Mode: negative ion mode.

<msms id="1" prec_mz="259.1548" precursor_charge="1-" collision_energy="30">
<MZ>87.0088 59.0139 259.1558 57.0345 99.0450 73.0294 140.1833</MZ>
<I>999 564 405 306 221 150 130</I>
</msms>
Composition C13H23O5-; not identified further. tR 14.4 min.
Assigned peaks: 57.0345 C3H5O-; 59.0139 C2H3O2-; 73.0294 C3H5O2-; 87.0088 C3H3O3-; 99.0450 C5H7O2-; 259.1558 C13H23O5- precursor

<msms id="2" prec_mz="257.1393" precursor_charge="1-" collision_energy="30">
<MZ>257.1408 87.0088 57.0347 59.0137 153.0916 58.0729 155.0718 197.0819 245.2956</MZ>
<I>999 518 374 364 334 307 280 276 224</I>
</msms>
Composition C13H21O5-; not identified further. tR 14.4 min.
Assigned peaks: 57.0347 C3H5O-; 59.0137 C2H3O2-; 87.0088 C3H3O3-; 153.0916 C9H13O2-; 155.0718 C8H11O3-; 197.0819 C10H13O4-; 257.1408 C13H21O5- precursor

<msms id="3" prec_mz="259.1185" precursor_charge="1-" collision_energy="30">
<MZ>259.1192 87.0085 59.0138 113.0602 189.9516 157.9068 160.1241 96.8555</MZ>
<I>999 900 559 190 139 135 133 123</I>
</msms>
Composition C12H19O6-; not identified further. tR 14.4 min.
Assigned peaks: 59.0138 C2H3O2-; 87.0085 C3H3O3-; 113.0602 C6H9O2-; 259.1192 C12H19O6- precursor

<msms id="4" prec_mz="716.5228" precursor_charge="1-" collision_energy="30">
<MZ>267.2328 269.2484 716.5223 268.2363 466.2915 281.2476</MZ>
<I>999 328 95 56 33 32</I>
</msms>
[M-H]- of PE 17:0_17:1, C39H76NO8P (rule-based lipid annotation). tR 14.4 min.
Assigned peaks: 267.2328 C17H31O2-; 269.2484 C17H33O2-; 716.5223 C39H75NO8P- precursor

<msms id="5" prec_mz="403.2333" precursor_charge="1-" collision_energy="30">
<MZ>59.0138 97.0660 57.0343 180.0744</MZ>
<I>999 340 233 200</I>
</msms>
Composition C20H35O8-; not identified further. tR 14.4 min.
Assigned peaks: 57.0343 C3H5O-; 59.0138 C2H3O2-; 97.0660 C6H9O-

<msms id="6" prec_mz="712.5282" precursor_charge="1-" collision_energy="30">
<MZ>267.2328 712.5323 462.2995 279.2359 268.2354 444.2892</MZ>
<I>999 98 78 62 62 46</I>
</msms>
Tentative composition C40H75NO7P-. tR 14.4 min.
Assigned peaks: 267.2328 C17H31O2-; 444.2892 C23H43NO5P-; 462.2995 C23H45NO6P-; 712.5323 C40H75NO7P- precursor

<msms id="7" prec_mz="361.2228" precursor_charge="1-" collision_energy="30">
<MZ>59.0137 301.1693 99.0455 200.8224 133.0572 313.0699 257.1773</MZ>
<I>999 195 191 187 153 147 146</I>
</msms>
Composition C18H33O7-; not identified further. tR 14.4 min.
Assigned peaks: 59.0137 C2H3O2-; 99.0455 C5H7O2-

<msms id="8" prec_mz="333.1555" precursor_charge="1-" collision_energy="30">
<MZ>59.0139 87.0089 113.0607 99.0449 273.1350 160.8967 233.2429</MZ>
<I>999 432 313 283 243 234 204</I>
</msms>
Composition C15H25O8-; not identified further. tR 14.4 min.
Assigned peaks: 59.0139 C2H3O2-; 87.0089 C3H3O3-; 99.0449 C5H7O2-; 113.0607 C6H9O2-; 273.1350 C13H21O6-

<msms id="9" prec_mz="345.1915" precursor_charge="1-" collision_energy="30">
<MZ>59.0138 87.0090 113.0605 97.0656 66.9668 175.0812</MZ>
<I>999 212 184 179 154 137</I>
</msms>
Composition C17H29O7-; not identified further. tR 14.4 min.
Assigned peaks: 59.0138 C2H3O2-; 87.0090 C3H3O3-; 97.0656 C6H9O-; 113.0605 C6H9O2-

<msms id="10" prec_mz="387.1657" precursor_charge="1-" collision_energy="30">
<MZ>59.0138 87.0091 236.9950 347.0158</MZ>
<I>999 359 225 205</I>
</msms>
Composition C18H27O9-; not identified further. tR 14.4 min.
Assigned peaks: 59.0138 C2H3O2-; 87.0091 C3H3O3-

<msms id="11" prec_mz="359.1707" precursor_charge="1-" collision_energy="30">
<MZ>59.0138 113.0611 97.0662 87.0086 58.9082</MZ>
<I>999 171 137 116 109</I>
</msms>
Composition C17H27O8-; not identified further. tR 14.4 min.
Assigned peaks: 59.0138 C2H3O2-; 87.0086 C3H3O3-; 97.0662 C6H9O-; 113.0611 C6H9O2-

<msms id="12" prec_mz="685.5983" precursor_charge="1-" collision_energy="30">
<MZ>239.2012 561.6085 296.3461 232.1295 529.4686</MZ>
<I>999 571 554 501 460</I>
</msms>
No confident match or formula. tR 14.4 min.

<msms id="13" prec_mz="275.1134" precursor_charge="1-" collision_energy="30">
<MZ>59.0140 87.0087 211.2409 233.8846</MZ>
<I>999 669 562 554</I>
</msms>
Composition C12H19O7-; not identified further. tR 14.4 min.
Assigned peaks: 59.0140 C2H3O2-; 87.0087 C3H3O3-

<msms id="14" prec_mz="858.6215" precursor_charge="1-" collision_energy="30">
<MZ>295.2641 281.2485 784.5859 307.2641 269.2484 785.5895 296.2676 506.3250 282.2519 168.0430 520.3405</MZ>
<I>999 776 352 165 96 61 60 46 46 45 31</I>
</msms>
[M+CH3COO]- of PC 18:1_19:1, C45H86NO8P (rule-based lipid annotation). tR 14.4 min.
Assigned peaks: 168.0430 C4H11NO4P-; 269.2484 C17H33O2-; 281.2485 C18H33O2-; 295.2641 C19H35O2-; 307.2641 C20H35O2-; 506.3250 C25H49NO7P-; 784.5859 C44H83NO8P-

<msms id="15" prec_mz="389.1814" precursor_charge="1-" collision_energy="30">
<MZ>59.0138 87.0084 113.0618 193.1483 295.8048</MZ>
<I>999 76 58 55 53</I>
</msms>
Composition C18H29O9-; not identified further. tR 14.4 min.
Assigned peaks: 59.0138 C2H3O2-; 87.0084 C3H3O3-

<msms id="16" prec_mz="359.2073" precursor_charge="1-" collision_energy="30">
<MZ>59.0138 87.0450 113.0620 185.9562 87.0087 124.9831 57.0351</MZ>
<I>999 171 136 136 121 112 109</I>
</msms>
Composition C18H31O7-; not identified further. tR 14.4 min.
Assigned peaks: 57.0351 C3H5O-; 59.0138 C2H3O2-; 87.0087 C3H3O3-; 87.0450 C4H7O2-

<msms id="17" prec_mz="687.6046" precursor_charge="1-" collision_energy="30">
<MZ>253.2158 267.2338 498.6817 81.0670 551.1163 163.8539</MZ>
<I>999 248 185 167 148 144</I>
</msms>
Unknown. tR 14.4 min.

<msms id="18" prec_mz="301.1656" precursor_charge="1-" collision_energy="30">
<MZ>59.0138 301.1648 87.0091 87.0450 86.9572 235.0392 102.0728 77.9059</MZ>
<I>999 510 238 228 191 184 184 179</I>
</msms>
Composition C15H25O6-; not identified further. tR 14.4 min.
Assigned peaks: 59.0138 C2H3O2-; 87.0091 C3H3O3-; 87.0450 C4H7O2-; 301.1648 C15H25O6- precursor

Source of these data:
Instrument: Thermo Orbitrap ID-X Tribrid
Run type: pooled QC
Method: negative mode lipidomics, C18
This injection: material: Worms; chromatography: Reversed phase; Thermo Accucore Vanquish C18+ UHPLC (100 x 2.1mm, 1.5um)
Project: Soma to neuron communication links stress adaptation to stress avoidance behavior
